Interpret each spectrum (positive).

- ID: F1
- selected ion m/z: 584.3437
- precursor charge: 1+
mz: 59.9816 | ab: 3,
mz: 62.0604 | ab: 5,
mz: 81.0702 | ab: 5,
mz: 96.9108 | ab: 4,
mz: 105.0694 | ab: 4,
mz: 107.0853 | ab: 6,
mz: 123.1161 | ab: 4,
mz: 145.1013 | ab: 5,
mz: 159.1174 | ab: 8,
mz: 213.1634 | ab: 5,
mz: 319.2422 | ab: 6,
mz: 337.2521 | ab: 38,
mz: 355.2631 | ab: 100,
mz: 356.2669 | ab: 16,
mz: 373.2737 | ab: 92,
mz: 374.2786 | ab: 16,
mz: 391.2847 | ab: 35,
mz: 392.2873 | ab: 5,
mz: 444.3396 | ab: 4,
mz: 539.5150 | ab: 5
Likely formula C30H46O10 ([M+NH4]+, ion C30H50NO10+). Likely class: Steroids and steroid derivatives. Observed at 4.6 min.
Peak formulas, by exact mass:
- 391.2847 C24H39O4+
- 373.2737 C24H37O3+
- 355.2631 C24H35O2+
- 319.2422 C24H31+
- 213.1634 C16H21+
- 159.1174 C12H15+
- 145.1013 C11H13+
- 107.0853 C8H11+
- 105.0694 C8H9+
- 81.0702 C6H9+

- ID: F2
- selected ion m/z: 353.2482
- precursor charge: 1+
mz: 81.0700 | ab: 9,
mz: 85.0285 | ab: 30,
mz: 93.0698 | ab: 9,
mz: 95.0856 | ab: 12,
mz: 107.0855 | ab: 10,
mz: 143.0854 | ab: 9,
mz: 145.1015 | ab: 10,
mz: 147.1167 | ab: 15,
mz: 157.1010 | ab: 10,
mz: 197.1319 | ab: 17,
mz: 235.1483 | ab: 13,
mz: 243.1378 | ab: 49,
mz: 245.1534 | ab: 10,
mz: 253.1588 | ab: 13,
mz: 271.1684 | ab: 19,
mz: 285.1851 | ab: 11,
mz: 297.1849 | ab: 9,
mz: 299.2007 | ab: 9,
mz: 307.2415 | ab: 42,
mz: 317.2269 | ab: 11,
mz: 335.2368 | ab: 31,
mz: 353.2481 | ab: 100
Composition C24H33O2+; not identified further. Likely class: Steroids and steroid derivatives. Observed at 4.6 min.
Peak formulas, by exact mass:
- 353.2481 C24H33O2+ (precursor)
- 335.2368 C24H31O+ (H2O lost)
- 317.2269 C24H29+ (2 H2O lost)
- 307.2415 C23H31+ (CH2O2 lost)
- 299.2007 C20H27O2+ (C4H6 lost)
- 297.1849 C20H25O2+ (C4H8 lost)
- 285.1851 C19H25O2+ (C5H8 lost)
- 271.1684 C18H23O2+ (C6H10 lost)
- 253.1588 C18H21O+
- 245.1534 C16H21O2+
- 243.1378 C16H19O2+
- 235.1483 C18H19+
- 197.1319 C15H17+
- 157.1010 C12H13+
- 147.1167 C11H15+
- 145.1015 C11H13+
- 143.0854 C11H11+
- 107.0855 C8H11+
- 95.0856 C7H11+
- 93.0698 C7H9+
- 85.0285 C4H5O2+
- 81.0700 C6H9+

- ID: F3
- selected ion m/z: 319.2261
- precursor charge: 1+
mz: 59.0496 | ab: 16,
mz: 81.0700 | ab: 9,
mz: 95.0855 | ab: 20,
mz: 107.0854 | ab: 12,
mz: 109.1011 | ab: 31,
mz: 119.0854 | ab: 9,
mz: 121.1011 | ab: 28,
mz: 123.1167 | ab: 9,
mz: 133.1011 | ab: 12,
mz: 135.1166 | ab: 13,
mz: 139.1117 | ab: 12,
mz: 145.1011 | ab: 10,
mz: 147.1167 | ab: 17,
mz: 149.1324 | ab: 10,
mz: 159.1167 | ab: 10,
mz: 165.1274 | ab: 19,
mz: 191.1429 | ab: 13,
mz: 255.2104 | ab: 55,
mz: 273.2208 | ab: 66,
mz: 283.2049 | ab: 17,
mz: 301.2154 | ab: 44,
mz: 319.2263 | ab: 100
Composition C20H31O3+; not identified further. Likely class: Prenol lipids. Observed at 4.7 min.
Peak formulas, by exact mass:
- 319.2263 C20H31O3+ (precursor)
- 301.2154 C20H29O2+ (H2O lost)
- 283.2049 C20H27O+ (2 H2O lost)
- 273.2208 C19H29O+ (CH2O2 lost)
- 255.2104 C19H27+ (CH2O2 + H2O lost)
- 191.1429 C13H19O+
- 165.1274 C11H17O+
- 159.1167 C12H15+
- 149.1324 C11H17+
- 147.1167 C11H15+
- 145.1011 C11H13+
- 139.1117 C9H15O+
- 135.1166 C10H15+
- 133.1011 C10H13+
- 123.1167 C9H15+
- 121.1011 C9H13+
- 119.0854 C9H11+
- 109.1011 C8H13+
- 107.0854 C8H11+
- 95.0855 C7H11+
- 81.0700 C6H9+
- 59.0496 C3H7O+

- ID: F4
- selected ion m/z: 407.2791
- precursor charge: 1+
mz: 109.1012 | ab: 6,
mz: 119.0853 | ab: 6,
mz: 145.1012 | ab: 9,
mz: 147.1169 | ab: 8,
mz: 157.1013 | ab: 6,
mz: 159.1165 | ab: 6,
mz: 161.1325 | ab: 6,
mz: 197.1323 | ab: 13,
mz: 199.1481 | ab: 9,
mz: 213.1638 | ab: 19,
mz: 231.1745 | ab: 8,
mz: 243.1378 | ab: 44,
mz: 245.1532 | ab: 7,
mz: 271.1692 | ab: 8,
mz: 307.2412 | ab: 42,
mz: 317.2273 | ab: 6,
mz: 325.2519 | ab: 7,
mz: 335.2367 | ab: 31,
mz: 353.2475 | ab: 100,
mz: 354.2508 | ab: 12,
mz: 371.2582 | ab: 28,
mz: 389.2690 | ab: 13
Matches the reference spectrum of 3-alpha-7-beta-12-keto. Formula C24H38O5, ion [M+H]+, structure C(CC(C)C1CCC2C3C(O)CC4CC(O)CCC4(C)C3CC(=O)C12C)C(=O)O. Compound class: Steroids and steroid derivatives. Observed at 4.7 min.
Peak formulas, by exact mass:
- 389.2690 C24H37O4+ (H2O lost)
- 371.2582 C24H35O3+ (2 H2O lost)
- 353.2475 C24H33O2+ (3 H2O lost)
- 335.2367 C24H31O+ (H8O4 lost)
- 325.2519 C23H33O+ (CH6O4 lost)
- 317.2273 C24H29+ (H10O5 lost)
- 307.2412 C23H31+
- 245.1532 C16H21O2+
- 231.1745 C16H23O+
- 213.1638 C16H21+
- 199.1481 C15H19+
- 197.1323 C15H17+
- 161.1325 C12H17+
- 159.1165 C12H15+
- 157.1013 C12H13+
- 147.1169 C11H15+
- 145.1012 C11H13+
- 119.0853 C9H11+
- 109.1012 C8H13+

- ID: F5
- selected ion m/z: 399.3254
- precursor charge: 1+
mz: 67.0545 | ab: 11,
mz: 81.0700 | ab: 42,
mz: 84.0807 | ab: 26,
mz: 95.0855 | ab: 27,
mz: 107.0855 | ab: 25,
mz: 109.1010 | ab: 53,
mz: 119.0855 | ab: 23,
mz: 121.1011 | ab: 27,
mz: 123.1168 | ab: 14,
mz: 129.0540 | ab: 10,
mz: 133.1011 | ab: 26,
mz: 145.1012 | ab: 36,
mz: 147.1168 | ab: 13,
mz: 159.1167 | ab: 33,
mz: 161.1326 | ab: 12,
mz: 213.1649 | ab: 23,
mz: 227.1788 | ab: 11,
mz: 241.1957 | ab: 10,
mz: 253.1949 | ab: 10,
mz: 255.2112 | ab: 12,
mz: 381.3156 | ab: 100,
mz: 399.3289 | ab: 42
The ion is best explained as C27H43O2+. Observed at 4.7 min.
Peak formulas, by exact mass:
- 399.3289 C27H43O2+ (precursor)
- 381.3156 C27H41O+ (H2O lost)
- 255.2112 C19H27+
- 253.1949 C19H25+
- 241.1957 C18H25+
- 227.1788 C17H23+
- 161.1326 C12H17+
- 159.1167 C12H15+
- 147.1168 C11H15+
- 145.1012 C11H13+
- 133.1011 C10H13+
- 123.1168 C9H15+
- 121.1011 C9H13+
- 119.0855 C9H11+
- 109.1010 C8H13+
- 107.0855 C8H11+
- 95.0855 C7H11+
- 81.0700 C6H9+
- 67.0545 C5H7+

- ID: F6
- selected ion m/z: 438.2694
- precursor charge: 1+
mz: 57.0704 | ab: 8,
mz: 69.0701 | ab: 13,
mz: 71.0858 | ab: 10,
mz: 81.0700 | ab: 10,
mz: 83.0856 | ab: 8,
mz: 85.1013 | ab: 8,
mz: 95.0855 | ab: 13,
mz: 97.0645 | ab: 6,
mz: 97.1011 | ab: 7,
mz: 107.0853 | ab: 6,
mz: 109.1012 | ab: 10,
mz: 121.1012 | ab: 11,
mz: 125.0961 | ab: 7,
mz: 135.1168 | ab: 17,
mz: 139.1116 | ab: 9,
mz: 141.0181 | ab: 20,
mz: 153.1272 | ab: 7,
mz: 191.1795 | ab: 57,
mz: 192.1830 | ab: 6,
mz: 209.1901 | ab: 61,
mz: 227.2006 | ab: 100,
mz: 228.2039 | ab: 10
Likely formula C20H36O9 ([M+NH4]+, ion C20H40NO9+). Likely class: Fatty Acyls. Observed at 4.8 min.
Peak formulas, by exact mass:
- 227.2006 C14H27O2+
- 209.1901 C14H25O+
- 191.1795 C14H23+
- 153.1272 C10H17O+
- 141.0181 C6H5O4+
- 139.1116 C9H15O+
- 135.1168 C10H15+
- 125.0961 C8H13O+
- 121.1012 C9H13+
- 109.1012 C8H13+
- 107.0853 C8H11+
- 97.1011 C7H13+
- 97.0645 C6H9O+
- 95.0855 C7H11+
- 85.1013 C6H13+
- 83.0856 C6H11+
- 81.0700 C6H9+
- 71.0858 C5H11+
- 69.0701 C5H9+
- 57.0704 C4H9+

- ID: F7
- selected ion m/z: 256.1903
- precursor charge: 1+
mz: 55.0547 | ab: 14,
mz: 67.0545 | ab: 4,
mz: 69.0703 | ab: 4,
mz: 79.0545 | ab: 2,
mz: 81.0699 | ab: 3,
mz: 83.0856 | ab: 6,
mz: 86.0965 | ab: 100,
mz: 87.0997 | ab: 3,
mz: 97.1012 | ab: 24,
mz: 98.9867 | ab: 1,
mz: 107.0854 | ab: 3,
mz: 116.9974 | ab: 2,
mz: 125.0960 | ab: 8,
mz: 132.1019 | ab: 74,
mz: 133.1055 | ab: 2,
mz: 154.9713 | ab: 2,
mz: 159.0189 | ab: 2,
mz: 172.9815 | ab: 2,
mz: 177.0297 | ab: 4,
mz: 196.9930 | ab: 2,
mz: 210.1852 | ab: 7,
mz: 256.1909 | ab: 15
Likely formula C14H25NO3 ([M+H]+, ion C14H26NO3+). Likely class: Carboxylic acids and derivatives. Observed at 4.9 min.
Peak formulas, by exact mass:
- 256.1909 C14H26NO3+ (precursor)
- 210.1852 C13H24NO+ (CH2O2 lost)
- 132.1019 C6H14NO2+
- 125.0960 C8H13O+
- 97.1012 C7H13+
- 86.0965 C5H12N+
- 83.0856 C6H11+
- 55.0547 C4H7+

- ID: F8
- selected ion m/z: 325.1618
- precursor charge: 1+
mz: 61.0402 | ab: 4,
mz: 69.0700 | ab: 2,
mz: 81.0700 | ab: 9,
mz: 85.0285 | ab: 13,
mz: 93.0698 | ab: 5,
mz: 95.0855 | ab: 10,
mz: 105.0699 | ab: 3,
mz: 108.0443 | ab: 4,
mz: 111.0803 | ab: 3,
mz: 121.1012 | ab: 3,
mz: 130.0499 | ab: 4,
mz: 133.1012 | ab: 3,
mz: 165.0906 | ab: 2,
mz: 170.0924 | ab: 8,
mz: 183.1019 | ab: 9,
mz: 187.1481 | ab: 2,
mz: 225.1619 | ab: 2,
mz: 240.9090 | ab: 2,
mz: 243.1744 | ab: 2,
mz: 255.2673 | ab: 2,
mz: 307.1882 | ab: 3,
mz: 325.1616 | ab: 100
Composition C15H26NaO6+; not identified further. Another ion of the same compound would help confirm this. Observed at 4.6 min.
Peak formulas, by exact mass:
- 325.1616 C15H26NaO6+ (precursor)
- 187.1481 C14H19+
- 183.1019 C10H15O3+
- 165.0906 C10H13O2+
- 133.1012 C10H13+
- 121.1012 C9H13+
- 111.0803 C7H11O+
- 105.0699 C8H9+
- 95.0855 C7H11+
- 93.0698 C7H9+
- 85.0285 C4H5O2+
- 81.0700 C6H9+
- 69.0700 C5H9+

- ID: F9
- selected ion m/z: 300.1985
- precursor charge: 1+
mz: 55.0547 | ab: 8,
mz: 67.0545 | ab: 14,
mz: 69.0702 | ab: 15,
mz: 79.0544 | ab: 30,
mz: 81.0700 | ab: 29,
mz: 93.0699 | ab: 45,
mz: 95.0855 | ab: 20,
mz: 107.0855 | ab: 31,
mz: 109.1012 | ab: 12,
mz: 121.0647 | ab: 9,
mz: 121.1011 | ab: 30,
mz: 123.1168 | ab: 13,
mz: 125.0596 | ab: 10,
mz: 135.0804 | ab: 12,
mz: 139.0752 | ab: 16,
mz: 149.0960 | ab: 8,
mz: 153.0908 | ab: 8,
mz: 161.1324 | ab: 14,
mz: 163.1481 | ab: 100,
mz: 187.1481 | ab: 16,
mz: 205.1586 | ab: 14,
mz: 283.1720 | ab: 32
Composition C16H30NO2S+; not identified further. Observed at 4.8 min.
Peak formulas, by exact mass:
- 283.1720 C16H27O2S+ (NH3 lost)
- 205.1586 C14H21O+ (C2H9NOS lost)
- 187.1481 C14H19+
- 163.1481 C12H19+
- 161.1324 C12H17+
- 153.0908 C9H13O2+
- 149.0960 C10H13O+
- 139.0752 C8H11O2+
- 135.0804 C9H11O+
- 125.0596 C7H9O2+
- 123.1168 C9H15+
- 121.1011 C9H13+
- 121.0647 C8H9O+
- 109.1012 C8H13+
- 107.0855 C8H11+
- 95.0855 C7H11+
- 93.0699 C7H9+
- 81.0700 C6H9+
- 79.0544 C6H7+
- 69.0702 C5H9+
- 67.0545 C5H7+
- 55.0547 C4H7+

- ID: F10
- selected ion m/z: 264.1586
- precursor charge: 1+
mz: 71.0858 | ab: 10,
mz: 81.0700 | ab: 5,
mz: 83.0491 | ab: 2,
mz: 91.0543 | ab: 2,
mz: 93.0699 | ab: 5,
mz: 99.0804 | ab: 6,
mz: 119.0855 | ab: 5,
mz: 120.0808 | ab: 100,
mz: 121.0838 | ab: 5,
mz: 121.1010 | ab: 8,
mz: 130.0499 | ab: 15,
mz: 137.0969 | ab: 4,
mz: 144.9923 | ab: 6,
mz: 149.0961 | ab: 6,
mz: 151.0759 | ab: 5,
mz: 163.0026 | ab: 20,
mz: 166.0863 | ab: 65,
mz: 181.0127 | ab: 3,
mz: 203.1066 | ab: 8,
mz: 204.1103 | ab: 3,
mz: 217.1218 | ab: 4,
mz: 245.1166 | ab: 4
Tentative: Phe-C6:0 (C15H21NO3, [M+H]+), C(=O)(CCCCC)NC(Cc1ccccc1)C(=O)O, or a close isomer. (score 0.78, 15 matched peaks). Observed at 4.5 min.
Peak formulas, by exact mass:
- 166.0863 C9H12NO2+ (C6H10O lost)
- 151.0759 C9H11O2+
- 130.0499 C5H8NO3+
- 121.1010 C9H13+
- 120.0808 C8H10N+
- 119.0855 C9H11+
- 99.0804 C6H11O+
- 93.0699 C7H9+
- 91.0543 C7H7+
- 81.0700 C6H9+
- 71.0858 C5H11+

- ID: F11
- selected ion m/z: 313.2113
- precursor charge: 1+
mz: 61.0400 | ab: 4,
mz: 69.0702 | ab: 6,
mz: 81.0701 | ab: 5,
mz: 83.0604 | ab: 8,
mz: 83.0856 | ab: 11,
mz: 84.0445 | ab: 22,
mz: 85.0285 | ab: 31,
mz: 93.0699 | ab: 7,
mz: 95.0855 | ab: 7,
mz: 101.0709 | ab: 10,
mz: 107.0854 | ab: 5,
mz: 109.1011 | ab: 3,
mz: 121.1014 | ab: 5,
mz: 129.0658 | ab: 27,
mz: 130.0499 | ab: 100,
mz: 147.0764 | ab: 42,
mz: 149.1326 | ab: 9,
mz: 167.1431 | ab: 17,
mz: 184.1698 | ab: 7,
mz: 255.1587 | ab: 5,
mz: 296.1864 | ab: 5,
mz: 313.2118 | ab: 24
Composition C16H29N2O4+; not identified further. Likely class: Carboxylic acids and derivatives. Observed at 4.5 min.
Peak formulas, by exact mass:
- 313.2118 C16H29N2O4+ (precursor)
- 296.1864 C16H26NO4+ (NH3 lost)
- 255.1587 C14H23O4+ (C2H6N2 lost)
- 184.1698 C11H22NO+
- 167.1431 C11H19O+
- 149.1326 C11H17+
- 147.0764 C5H11N2O3+
- 130.0499 C5H8NO3+
- 129.0658 C5H9N2O2+
- 121.1014 C9H13+
- 107.0854 C8H11+
- 101.0709 C4H9N2O+
- 95.0855 C7H11+
- 93.0699 C7H9+
- 85.0285 C4H5O2+
- 84.0445 C4H6NO+
- 83.0856 C6H11+
- 83.0604 C4H7N2+
- 81.0701 C6H9+
- 69.0702 C5H9+

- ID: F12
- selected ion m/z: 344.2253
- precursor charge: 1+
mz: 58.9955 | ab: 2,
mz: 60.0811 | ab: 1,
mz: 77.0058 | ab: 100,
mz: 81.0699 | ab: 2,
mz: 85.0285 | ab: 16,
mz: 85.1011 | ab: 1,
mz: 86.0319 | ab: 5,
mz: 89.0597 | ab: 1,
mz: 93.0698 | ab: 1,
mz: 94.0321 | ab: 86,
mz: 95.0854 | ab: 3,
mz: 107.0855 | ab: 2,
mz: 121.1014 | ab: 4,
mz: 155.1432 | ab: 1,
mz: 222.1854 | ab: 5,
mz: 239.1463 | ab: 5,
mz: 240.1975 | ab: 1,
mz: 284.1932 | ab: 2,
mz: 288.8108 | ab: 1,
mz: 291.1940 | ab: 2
Composition C18H34NO3S+; not identified further. Observed at 4.8 min.
Peak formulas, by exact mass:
- 239.1463 C14H23OS+
- 222.1854 C14H24NO+
- 121.1014 C9H13+
- 94.0321 C2H8NOS+
- 85.0285 C4H5O2+
- 77.0058 C2H5OS+

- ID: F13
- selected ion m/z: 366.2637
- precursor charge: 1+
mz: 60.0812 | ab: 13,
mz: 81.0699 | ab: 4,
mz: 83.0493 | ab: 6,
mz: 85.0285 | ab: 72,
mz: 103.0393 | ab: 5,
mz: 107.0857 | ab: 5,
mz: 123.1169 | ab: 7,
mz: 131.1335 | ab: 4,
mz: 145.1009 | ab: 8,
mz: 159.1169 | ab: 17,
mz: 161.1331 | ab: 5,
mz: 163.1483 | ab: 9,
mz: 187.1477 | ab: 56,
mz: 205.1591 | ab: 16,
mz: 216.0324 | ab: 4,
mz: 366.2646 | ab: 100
Composition C21H36NO4+; not identified further. Likely class: Fatty Acyls. Observed at 4.9 min.
Peak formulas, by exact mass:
- 366.2646 C21H36NO4+ (precursor)
- 205.1591 C14H21O+
- 187.1477 C14H19+
- 163.1483 C12H19+
- 161.1331 C12H17+
- 159.1169 C12H15+
- 145.1009 C11H13+
- 123.1169 C9H15+
- 107.0857 C8H11+
- 103.0393 C4H7O3+
- 85.0285 C4H5O2+
- 83.0493 C5H7O+
- 81.0699 C6H9+
- 60.0812 C3H10N+

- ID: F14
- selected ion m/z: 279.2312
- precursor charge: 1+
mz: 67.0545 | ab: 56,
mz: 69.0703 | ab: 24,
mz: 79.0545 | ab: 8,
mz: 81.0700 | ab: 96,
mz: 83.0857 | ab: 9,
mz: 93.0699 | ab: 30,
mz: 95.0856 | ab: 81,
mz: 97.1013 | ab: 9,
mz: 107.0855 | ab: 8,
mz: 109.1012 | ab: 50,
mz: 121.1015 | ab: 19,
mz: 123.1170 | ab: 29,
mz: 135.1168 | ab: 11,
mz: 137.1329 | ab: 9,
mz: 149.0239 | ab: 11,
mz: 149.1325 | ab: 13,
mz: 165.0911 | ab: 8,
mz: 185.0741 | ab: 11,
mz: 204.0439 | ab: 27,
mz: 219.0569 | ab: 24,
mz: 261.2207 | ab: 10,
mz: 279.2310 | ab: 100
Composition C18H31O2+; not identified further. Likely class: Fatty Acyls. Observed at 4.8 min.
Peak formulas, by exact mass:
- 279.2310 C18H31O2+ (precursor)
- 261.2207 C18H29O+ (H2O lost)
- 165.0911 C10H13O2+
- 149.1325 C11H17+
- 137.1329 C10H17+
- 135.1168 C10H15+
- 123.1170 C9H15+
- 121.1015 C9H13+
- 109.1012 C8H13+
- 107.0855 C8H11+
- 97.1013 C7H13+
- 95.0856 C7H11+
- 93.0699 C7H9+
- 83.0857 C6H11+
- 81.0700 C6H9+
- 79.0545 C6H7+
- 69.0703 C5H9+
- 67.0545 C5H7+

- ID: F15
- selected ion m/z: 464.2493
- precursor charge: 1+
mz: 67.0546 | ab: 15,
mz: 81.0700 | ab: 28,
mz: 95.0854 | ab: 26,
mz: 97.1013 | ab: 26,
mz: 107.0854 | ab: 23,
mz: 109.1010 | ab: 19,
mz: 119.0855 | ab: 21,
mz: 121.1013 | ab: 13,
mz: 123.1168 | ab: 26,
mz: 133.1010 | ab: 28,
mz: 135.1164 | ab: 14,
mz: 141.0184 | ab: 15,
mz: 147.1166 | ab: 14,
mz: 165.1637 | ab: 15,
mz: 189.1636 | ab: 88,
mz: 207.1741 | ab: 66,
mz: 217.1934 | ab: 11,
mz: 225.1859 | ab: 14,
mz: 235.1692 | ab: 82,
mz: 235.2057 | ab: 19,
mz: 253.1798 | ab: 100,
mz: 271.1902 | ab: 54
Likely formula C21H34O10 ([M+NH4]+, ion C21H38NO10+). Observed at 4.8 min.
Peak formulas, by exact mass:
- 271.1902 C15H27O4+
- 253.1798 C15H25O3+
- 235.2057 C16H27O+
- 235.1692 C15H23O2+
- 207.1741 C14H23O+
- 189.1636 C14H21+
- 165.1637 C12H21+
- 147.1166 C11H15+
- 141.0184 C6H5O4+
- 135.1164 C10H15+
- 133.1010 C10H13+
- 123.1168 C9H15+
- 121.1013 C9H13+
- 119.0855 C9H11+
- 109.1010 C8H13+
- 107.0854 C8H11+
- 97.1013 C7H13+
- 95.0854 C7H11+
- 81.0700 C6H9+
- 67.0546 C5H7+

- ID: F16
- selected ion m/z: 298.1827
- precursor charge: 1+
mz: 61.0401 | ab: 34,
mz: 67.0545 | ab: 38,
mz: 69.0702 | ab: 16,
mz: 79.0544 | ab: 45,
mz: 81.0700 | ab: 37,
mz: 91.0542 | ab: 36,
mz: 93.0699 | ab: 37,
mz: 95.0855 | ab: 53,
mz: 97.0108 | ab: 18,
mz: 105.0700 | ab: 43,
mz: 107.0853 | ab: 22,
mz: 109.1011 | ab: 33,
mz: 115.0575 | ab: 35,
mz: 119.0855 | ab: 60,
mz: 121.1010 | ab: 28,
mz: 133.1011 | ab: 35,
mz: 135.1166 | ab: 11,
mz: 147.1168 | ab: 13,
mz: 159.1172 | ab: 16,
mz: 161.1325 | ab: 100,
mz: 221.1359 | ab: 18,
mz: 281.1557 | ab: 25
Formula only (level 4): ion C16H28NO2S+; adduct uncertain. Observed at 4.6 min.
Peak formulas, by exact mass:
- 281.1557 C16H25O2S+ (NH3 lost)
- 161.1325 C12H17+
- 159.1172 C12H15+
- 147.1168 C11H15+
- 135.1166 C10H15+
- 133.1011 C10H13+
- 121.1010 C9H13+
- 119.0855 C9H11+
- 115.0575 C6H11S+
- 109.1011 C8H13+
- 107.0853 C8H11+
- 105.0700 C8H9+
- 97.0108 C5H5S+
- 95.0855 C7H11+
- 93.0699 C7H9+
- 91.0542 C7H7+
- 81.0700 C6H9+
- 79.0544 C6H7+
- 69.0702 C5H9+
- 67.0545 C5H7+

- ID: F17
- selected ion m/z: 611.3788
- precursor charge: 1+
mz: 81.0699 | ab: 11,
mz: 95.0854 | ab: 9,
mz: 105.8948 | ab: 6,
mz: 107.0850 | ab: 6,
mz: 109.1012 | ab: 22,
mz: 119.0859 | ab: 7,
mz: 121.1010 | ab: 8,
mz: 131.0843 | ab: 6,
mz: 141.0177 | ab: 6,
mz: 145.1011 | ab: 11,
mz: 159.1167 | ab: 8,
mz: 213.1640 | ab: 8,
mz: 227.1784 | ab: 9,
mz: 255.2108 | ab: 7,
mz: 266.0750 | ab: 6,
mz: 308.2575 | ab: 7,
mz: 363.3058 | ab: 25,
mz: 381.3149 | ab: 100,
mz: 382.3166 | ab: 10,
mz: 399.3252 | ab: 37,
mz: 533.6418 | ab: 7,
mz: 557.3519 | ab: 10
Composition C33H55O10+; not identified further. Likely class: Steroids and steroid derivatives. Observed at 4.7 min.
Peak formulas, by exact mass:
- 399.3252 C27H43O2+
- 381.3149 C27H41O+
- 255.2108 C19H27+
- 227.1784 C17H23+
- 213.1640 C16H21+
- 159.1167 C12H15+
- 145.1011 C11H13+
- 141.0177 C6H5O4+
- 121.1010 C9H13+
- 119.0859 C9H11+
- 109.1012 C8H13+
- 107.0850 C8H11+
- 95.0854 C7H11+
- 81.0699 C6H9+

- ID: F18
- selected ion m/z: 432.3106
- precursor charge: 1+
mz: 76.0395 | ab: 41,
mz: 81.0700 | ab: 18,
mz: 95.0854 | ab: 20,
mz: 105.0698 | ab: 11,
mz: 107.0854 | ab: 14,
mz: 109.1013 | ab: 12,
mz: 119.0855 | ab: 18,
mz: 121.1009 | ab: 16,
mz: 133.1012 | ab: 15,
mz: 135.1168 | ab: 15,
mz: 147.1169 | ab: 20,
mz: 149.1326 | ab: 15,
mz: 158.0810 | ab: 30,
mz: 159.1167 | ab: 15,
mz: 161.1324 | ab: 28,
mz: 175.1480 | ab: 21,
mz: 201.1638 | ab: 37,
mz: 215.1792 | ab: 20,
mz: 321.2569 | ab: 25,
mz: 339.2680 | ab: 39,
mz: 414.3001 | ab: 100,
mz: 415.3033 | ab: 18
Glycoursodeoxycholic acid, C26H43NO5, [M+H-H2O]+, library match (level 2). SMILES CC(CCC(=O)NCC(=O)O)C1CCC2C3C(O)CC4CC(O)CCC4(C)C3CCC12C. Observed at 4.5 min.
Peak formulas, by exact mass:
- 414.3001 C26H40NO3+ (H2O lost)
- 339.2680 C24H35O+ (C2H7NO3 lost)
- 321.2569 C24H33+
- 215.1792 C16H23+
- 201.1638 C15H21+
- 175.1480 C13H19+
- 161.1324 C12H17+
- 159.1167 C12H15+
- 158.0810 C7H12NO3+ (*C(C)CCC(=O)NCC(=O)O)
- 149.1326 C11H17+
- 147.1169 C11H15+
- 135.1168 C10H15+
- 133.1012 C10H13+
- 121.1009 C9H13+
- 119.0855 C9H11+
- 109.1013 C8H13+
- 107.0854 C8H11+
- 105.0698 C8H9+
- 95.0854 C7H11+
- 81.0700 C6H9+
- 76.0395 C2H6NO2+

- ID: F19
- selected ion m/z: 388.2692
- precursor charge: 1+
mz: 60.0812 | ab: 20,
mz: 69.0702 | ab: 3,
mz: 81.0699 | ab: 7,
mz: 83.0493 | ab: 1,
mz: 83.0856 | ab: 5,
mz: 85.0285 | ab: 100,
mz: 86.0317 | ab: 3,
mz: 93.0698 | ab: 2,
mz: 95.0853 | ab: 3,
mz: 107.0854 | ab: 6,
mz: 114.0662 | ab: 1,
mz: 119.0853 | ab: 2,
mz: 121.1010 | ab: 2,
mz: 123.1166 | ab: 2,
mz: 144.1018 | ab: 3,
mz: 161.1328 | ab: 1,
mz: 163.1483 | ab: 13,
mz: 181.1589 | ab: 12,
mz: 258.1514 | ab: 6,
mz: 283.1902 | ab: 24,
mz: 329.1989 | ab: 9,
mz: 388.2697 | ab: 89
[M+H]+ of CAR 13:1;O2, C20H37NO6 (rule-based lipid annotation). Observed at 4.6 min.
Peak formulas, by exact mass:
- 388.2697 C20H38NO6+ (precursor)
- 283.1902 C16H27O4+
- 181.1589 C12H21O+
- 163.1483 C12H19+
- 107.0854 C8H11+
- 85.0285 C4H5O2+
- 83.0856 C6H11+
- 81.0699 C6H9+
- 60.0812 C3H10N+

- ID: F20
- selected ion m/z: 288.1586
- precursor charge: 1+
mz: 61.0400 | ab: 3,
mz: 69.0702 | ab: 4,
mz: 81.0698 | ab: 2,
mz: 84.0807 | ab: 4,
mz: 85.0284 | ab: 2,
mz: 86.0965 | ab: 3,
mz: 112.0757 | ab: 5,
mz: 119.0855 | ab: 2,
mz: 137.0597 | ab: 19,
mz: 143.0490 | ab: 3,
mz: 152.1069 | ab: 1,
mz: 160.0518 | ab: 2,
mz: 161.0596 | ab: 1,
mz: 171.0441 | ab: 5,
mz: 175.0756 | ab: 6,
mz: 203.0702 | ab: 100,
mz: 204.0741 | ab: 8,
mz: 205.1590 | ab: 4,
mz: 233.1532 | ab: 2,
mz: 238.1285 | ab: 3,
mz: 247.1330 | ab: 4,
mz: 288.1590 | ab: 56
Composition C17H22NO3+; not identified further. Likely class: Phenols. Observed at 4.6 min.
Peak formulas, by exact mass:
- 288.1590 C17H22NO3+ (precursor)
- 247.1330 C15H19O3+ (C2H3N lost)
- 203.0702 C12H11O3+ (C5H11N lost)
- 175.0756 C11H11O2+
- 171.0441 C11H7O2+
- 137.0597 C8H9O2+
- 112.0757 C6H10NO+
- 69.0702 C5H9+

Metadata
Organism: Homo sapiens
MS platform: Q Exactive
Preparation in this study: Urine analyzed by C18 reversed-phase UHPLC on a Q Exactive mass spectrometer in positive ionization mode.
Clinical group: healthy
Material: urine
Method: C18 RP-UHPLC positive mode, Q Exactive
Dataset: SEED Grants - - Urine
Keywords: GNPS, Urine, SEED Grants, Metabolomics
MassIVE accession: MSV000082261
